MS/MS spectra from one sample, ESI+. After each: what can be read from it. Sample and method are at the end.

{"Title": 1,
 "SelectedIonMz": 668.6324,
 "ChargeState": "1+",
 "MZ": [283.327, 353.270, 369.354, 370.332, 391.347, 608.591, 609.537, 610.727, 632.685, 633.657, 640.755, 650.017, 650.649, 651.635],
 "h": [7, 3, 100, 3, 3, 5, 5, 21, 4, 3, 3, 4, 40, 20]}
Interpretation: [M+NH4]+ of CE 18:1, C45H78O2 (rule-based lipid annotation). Retention 73.3 min.

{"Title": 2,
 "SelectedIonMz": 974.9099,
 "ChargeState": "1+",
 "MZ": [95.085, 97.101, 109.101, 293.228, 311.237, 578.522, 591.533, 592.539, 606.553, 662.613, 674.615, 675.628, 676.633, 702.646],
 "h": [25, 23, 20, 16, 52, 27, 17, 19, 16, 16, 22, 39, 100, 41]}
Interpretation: Main product ions: 675.628 C44H83O4+, 311.237 C22H31O+, 95.085 C7H11+. Lipid: TG 59:2 (C62H116O6, [M+NH4]+). Retention 73.4 min.

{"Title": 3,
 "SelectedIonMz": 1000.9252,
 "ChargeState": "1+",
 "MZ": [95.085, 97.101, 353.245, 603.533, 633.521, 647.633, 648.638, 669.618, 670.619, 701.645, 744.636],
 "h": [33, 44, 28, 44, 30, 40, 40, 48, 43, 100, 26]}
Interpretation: Main product ions: 701.645 C46H85O4+, 669.618 C45H81O3+, 97.101 C7H13+. Level 3: TG 61:3 | C64H118O6 | [M+NH4]+. Retention 73.4 min.

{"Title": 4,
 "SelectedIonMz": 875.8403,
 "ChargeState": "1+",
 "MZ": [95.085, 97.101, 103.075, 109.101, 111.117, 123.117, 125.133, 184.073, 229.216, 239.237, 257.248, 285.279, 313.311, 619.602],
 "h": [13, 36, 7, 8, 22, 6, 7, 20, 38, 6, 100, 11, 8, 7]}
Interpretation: Fragments: 257.248 C16H33O2+, 229.216 C14H29O2+, 111.117 C8H15+, 97.101 C7H13+. Ion C57H111O5+, likely [M+H]+ of C57H110O5; structure open. Class: Glycerolipids. Retention 73.6 min.

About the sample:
Organism or sample type: Homo sapiens
Mass spectrometer: LTQ Orbitrap Velos
Study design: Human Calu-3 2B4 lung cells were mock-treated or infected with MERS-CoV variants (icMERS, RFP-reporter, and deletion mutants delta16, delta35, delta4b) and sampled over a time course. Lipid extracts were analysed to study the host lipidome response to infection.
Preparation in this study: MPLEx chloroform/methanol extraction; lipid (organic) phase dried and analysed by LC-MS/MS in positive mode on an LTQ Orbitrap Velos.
Sample: method: lipidomics, positive mode; treatment: mock infection; time: 12 hours; material: Calu-3 2B4 cells
Study: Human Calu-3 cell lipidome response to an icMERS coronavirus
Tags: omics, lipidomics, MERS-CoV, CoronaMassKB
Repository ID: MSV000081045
